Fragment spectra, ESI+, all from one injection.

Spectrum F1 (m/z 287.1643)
83.049:555 "C5H7O+"
137.096:202 "C9H13O+ loss of C9H10O2"
149.060:1000 "C9H9O2+ loss of C9H14O"
177.091:79 "C11H13O2+ loss of C7H10O"
189.091:77 "C12H13O2+ loss of C6H10O"
203.106:203 "C13H15O2+ loss of C5H8O"
205.122:88 "C13H17O2+ loss of C5H6O"
231.102:92 "C14H15O3+ loss of C4H8"
245.154:241 "C16H21O2+ loss of C2H2O"
287.164:720 "precursor"
Result: The ion is C18H23O3+. Retention 9.2 min.

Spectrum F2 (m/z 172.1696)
81.070:7
85.101:12 "C6H13+ loss of C4H9NO"
88.076:221 "C4H10NO+ loss of C6H12"
95.085:9 "C7H11+ loss of C3H11NO"
100.076:10 "C5H10NO+ loss of C5H12"
102.091:113 "C5H12NO+ loss of C5H10"
109.102:12 "C8H13+ loss of C2H9NO"
116.107:30 "C6H14NO+ loss of C4H8"
157.097:9
172.169:1000 "precursor"
Result: Ion C10H22NO+, likely [M+H]+ of C10H21NO; structure open. Retention 9.1 min.
Structure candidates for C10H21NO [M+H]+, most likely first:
  Decanamide, CCCCCCCCCC(N)=O: 0.20
  other: 0.80

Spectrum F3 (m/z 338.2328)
109.101:177 "C8H13+"
151.112:574 "C10H15O+ loss of C9H17NO3"
165.091:156 "C10H13O2+ loss of C9H19NO2"
179.107:125 "C11H15O2+ loss of C8H17NO2"
187.112:137
193.122:225 "C12H17O2+ loss of C7H15NO2"
195.101:403 "C11H15O3+ loss of C8H17NO"
213.127:701
271.169:165 "C18H23O2+ loss of CH9NO2"
303.195:1000 "C19H27O3+ loss of H2O + NH3"
Result: Ion C19H32NO4+, likely [M+NH4]+ of C19H28O4; structure open. Retention 9.2 min.

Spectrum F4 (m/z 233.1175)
93.070:263 "C7H9+ loss of C7H8O3"
139.039:185 "C7H7O3+ loss of C7H10"
141.055:1000 "C7H9O3+ loss of C7H8"
159.117:505 "C12H15+ loss of C2H2O3"
173.133:155
178.062:151 "C10H10O3+•"
187.112:327 "C13H15O+ loss of CH2O2"
205.122:326 "C13H17O2+ loss of CO"
215.107:709 "C14H15O2+ loss of H2O"
233.117:477 "precursor"
Result: The ion is C14H17O3+. Retention 9.1 min.

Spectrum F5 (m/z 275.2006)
81.070:506 "C6H9+ loss of C12H18O2"
95.085:576 "C7H11+ loss of C11H16O2"
119.085:589 "C9H11+ loss of C9H16O2"
133.101:563 "C10H13+ loss of C8H14O2"
145.101:685 "C11H13+ loss of C7H14O2"
159.117:757 "C12H15+ loss of C6H12O2"
161.096:544 "C11H13O+ loss of C7H14O"
199.148:676 "C15H19+ loss of C3H8O2"
257.190:558 "C18H25O+ loss of H2O"
275.201:1000 "precursor"
Result: The ion is C18H27O2+. Retention 9.1 min.

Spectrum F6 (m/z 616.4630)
97.065:30
99.081:50 "C6H11O+"
101.096:34
107.086:29
115.075:122 "C6H11O2+"
117.091:1000 "C6H13O2+"
175.133:440 "C9H19O3+"
233.175:161 "C12H25O4+"
236.149:28
291.216:34
Result: PPG (10), CC(O)COC(C)COC(C)COC(C)COC(C)COC(C)COC(C)COC(C)COC(C)COC(C)CO or a close isomer (C30H62O11, [M+NH4]+). Likely class: Organooxygen compounds. Retention 9.1 min.
Structure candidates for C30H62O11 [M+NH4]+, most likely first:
  PPG (10), CC(O)COC(C)COC(C)COC(C)COC(C)COC(C)COC(C)COC(C)COC(C)COC(C)CO: 0.47
  CC(O)COC(C)COC(C)COC(C)COC(C)COCC(C)OCC(C)OCC(C)OCC(C)OCC(C)O: 0.10
  other: 0.43

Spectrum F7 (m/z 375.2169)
95.086:159 "C7H11+"
107.086:176 "C8H11+"
145.101:174 "C11H13+"
251.179:1000 "C19H23+ loss of C3H8O5"
293.190:325 "C21H25O+ loss of CH6O4"
311.200:993 "C21H27O2+ loss of CH2O2 + H2O"
313.216:306 "C21H29O2+ loss of CH2O3"
329.211:256 "C21H29O3+ loss of CH2O2"
357.206:503 "C22H29O4+ loss of H2O"
375.216:546 "precursor"
Result: The ion is C22H31O5+. Retention 9.1 min.

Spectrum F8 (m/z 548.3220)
80.050:270 "C5H6N+"
95.049:171 "C6H7O+"
97.065:274 "C6H9O+"
107.086:170 "C8H11+"
140.071:200 "C7H10NO2+"
170.081:218 "C8H12NO3+"
498.285:437 "C29H40NO6+ loss of CH6O2"
516.294:304 "C29H42NO7+ loss of CH4O"
530.312:467 "C30H44NO7+ loss of H2O"
548.324:1000 "precursor"
Result: The ion is C30H46NO8+. Retention 9.1 min.

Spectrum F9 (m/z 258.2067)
81.070:120 "C6H9+ loss of C8H19NO3"
95.086:152 "C7H11+ loss of C7H17NO3"
121.101:121
147.117:148 "C11H15+ loss of C3H13NO3"
163.148:206 "C12H19+ loss of C2H9NO3"
180.175:232 "C12H22N+ loss of C2H6O3"
187.148:208 "C14H19+ loss of H9NO3"
223.169:467 "C14H23O2+ loss of H2O + NH3"
226.180:1000 "C13H24NO2+ loss of CH4O"
241.180:236 "C14H25O3+ loss of NH3"
Result: The ion is C14H28NO3+. Retention 9.2 min.

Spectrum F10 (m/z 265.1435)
95.086:664 "C7H11+ loss of C8H10O4"
107.086:651 "C8H11+ loss of C7H10O4"
135.080:966
145.101:673 "C11H13+ loss of C4H8O4"
159.117:643 "C12H15+ loss of C3H6O4"
163.112:651 "C11H15O+ loss of C4H6O3"
205.122:651 "C13H17O2+ loss of C2H4O2"
247.133:1000 "C15H19O3+ loss of H2O"
247.169:921
265.144:736 "precursor"
Result: The ion is C15H21O4+. Retention 9.1 min.

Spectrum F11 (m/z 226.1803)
81.070:249 "C6H9+ loss of C7H15NO2"
83.086:203 "C6H11+ loss of C7H13NO2"
95.086:226 "C7H11+ loss of C6H13NO2"
97.101:153 "C7H13+ loss of C6H11NO2"
107.086:172 "C8H11+ loss of C5H13NO2"
121.101:152
163.148:333 "C12H19+ loss of CH5NO2"
180.175:732 "C12H22N+ loss of CH2O2"
181.159:127 "C12H21O+ loss of CH3NO"
226.180:1000 "precursor"
Result: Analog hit: Brassylic acid | O=C(O)CCCCCCCCCCCC(=O)O | [M+H-H2O]+ | delta -0.9840 | +HN -O. That gives C13H24NO2+. Likely change: O replaced by NH (such as acid to amide). Treat the relationship as a lead only. Possibly an in-source product of F9. Retention 9.1 min.

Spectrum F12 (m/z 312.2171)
81.070:109 "C6H9+"
95.086:136 "C7H11+"
116.071:1000 "C5H10NO2+ loss of C12H20O2"
137.060:91 "C8H9O2+ loss of C9H21NO2"
221.117:173
266.211:140 "C16H28NO2+ loss of CH2O2"
277.180:254 "C17H25O3+ loss of H2O + NH3"
294.206:244 "C17H28NO3+ loss of H2O"
295.190:423 "C17H27O4+ loss of NH3"
312.217:349 "precursor"
Result: The ion is C17H30NO4+. Retention 9.2 min.

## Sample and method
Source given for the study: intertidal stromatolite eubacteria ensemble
Mass spectrometer: Q Exactive
Preparation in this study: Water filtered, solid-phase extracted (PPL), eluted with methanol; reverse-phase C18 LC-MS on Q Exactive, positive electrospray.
This injection: site: S6; setting: stromatolite barrage pool; material: pool water (dissolved organic matter); method: C18 reverse phase, positive ESI, Q Exactive; extract: methanol (100%)
Data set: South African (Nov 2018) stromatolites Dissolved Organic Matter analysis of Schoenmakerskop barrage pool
